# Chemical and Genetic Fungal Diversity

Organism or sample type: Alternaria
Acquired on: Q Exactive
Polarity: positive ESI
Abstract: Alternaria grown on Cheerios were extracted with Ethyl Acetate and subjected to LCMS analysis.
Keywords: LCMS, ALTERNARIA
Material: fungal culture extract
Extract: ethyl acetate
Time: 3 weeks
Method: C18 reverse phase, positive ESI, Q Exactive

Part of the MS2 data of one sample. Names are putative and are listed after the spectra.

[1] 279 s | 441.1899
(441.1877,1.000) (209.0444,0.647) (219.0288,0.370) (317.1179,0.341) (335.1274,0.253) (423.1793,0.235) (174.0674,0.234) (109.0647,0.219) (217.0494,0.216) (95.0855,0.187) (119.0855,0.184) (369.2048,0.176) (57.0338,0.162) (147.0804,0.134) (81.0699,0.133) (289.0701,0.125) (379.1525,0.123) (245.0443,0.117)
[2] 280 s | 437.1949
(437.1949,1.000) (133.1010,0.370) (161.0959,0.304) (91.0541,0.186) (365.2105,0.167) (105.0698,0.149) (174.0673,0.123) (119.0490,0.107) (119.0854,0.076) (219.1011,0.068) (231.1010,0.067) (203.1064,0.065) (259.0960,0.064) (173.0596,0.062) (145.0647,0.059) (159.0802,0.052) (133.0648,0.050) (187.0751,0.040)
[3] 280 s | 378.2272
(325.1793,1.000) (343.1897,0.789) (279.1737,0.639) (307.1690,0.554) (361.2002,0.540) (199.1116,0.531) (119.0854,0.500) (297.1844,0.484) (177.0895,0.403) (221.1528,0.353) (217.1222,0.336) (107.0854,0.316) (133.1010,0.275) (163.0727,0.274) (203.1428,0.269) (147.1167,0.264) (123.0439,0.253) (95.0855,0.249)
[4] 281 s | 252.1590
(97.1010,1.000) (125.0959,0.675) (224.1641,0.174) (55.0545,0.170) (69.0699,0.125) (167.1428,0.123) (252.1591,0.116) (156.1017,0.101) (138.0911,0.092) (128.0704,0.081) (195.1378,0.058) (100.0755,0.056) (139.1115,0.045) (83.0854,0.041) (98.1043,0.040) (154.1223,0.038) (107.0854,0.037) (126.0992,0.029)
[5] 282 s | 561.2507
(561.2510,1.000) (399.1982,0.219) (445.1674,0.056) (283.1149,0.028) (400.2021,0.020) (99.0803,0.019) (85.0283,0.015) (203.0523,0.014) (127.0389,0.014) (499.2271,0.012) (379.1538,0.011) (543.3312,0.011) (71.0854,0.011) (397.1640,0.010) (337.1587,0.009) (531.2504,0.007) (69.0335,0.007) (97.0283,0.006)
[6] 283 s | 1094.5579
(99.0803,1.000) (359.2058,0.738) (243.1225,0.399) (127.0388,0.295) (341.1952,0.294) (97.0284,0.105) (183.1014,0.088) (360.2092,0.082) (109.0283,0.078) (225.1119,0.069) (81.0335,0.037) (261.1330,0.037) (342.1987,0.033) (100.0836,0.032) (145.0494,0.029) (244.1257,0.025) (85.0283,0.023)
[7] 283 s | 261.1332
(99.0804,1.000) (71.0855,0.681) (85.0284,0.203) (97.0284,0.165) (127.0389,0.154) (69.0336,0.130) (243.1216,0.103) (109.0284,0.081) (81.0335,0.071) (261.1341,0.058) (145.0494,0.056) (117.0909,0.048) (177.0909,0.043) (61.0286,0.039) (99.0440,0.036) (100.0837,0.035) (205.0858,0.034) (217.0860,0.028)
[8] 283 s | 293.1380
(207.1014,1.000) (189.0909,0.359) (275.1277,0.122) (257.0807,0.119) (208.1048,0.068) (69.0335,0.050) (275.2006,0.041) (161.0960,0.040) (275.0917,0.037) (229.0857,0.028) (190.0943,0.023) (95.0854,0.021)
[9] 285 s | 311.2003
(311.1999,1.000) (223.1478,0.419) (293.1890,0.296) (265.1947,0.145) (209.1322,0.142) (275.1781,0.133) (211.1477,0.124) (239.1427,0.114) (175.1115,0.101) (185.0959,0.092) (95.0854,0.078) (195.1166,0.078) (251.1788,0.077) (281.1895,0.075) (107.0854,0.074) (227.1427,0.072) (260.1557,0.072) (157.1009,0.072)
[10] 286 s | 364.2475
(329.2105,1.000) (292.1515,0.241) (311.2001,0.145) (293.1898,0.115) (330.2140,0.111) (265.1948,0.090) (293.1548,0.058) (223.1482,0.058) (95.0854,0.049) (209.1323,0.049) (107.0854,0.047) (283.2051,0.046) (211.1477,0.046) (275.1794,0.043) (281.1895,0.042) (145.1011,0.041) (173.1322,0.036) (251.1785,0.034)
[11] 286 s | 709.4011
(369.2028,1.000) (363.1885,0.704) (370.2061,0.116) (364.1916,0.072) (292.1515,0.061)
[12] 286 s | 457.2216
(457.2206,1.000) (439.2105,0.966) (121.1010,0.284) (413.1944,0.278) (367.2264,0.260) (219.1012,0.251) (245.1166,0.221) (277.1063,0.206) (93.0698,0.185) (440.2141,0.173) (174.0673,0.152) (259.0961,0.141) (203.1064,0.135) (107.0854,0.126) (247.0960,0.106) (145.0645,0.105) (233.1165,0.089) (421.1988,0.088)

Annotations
1 (441.1899): The ion is C25H29O7+. (p = 0.95)
2 (437.1949): Precursor ion composition C26H29O6+; no structure assigned.
3 (378.2272): Likely formula C21H28O5 ([M+NH4]+, ion C21H32NO5+). (p = 0.99).
Candidates for C21H28O5 [M+NH4]+, with the chance of each: TCA 11a, CC(=CCCC(C)C1=CCC2(C)OC3=C(CC12)C(=O)CCC3O)C(=O)O: 0.06; Tricycloalternarene N, CC(=CCCC(C)C1=CCC2(C)OC3=C(CC12)C(=O)C(O)CC3)C(=O)O: 0.06; not listed: 0.88
4 (252.1590): Assigned ions: 125.0959 C8H13O+, 97.1010 C7H13+. The ion is C14H22NO3+. (p = 0.99)
5 (561.2507): Likely formula C24H42O13 ([M+Na]+, ion C24H42NaO13+). Likely class: Saccharolipids.
Candidates for C24H42O13 [M+Na]+, with the chance of each: CCC(C)CC(=O)OC1C(CO)OC(OC2(CO)OC(CO)C(O)C2O)C(OC(=O)CC(C)CC)C1O: 0.09; CCCCCC(=O)OC(C(=O)CCCCC)C1(OC2OC(CO)C(O)C(O)C2O)OC(CO)C(O)C1O: 0.04; not listed: 0.87
6 (1094.5579): Likely formula C24H42O13 ([2M+NH4]+, ion C48H88NO26+). Likely class: Saccharolipids. Another ion of the same compound would help confirm this. (p = 0.91)
7 (261.1332): The ion is C12H21O6+. (p = 1.00)
8 (293.1380): Likely formula C16H20O5 ([M+H]+, ion C16H21O5+). (p = 0.90)
9 (311.2003): The ion is C21H27O2+. (p = 1.00)
10 (364.2475): Likely formula C21H30O4 ([M+NH4]+, ion C21H34NO4+). (p = 0.97).
Candidates for C21H30O4 [M+NH4]+, with the chance of each: CC12CCC(O)CC1=CCC1C2C(=O)CC2(C)C(C(=O)CO)CCC12: 0.14; CC12CCC=CC1=CCC1C2C(O)CC2(C)C1CCC2(O)C(=O)CO: 0.05; CC12OCC34C(O)CC5C(CC=C6CC(O)CCC65C)C3(CCC14)O2: 0.05; not listed: 0.76
11 (709.4011): Unassigned.
12 (457.2216): Best ion formula, uncertain: C26H33O7+. (p = 0.83)
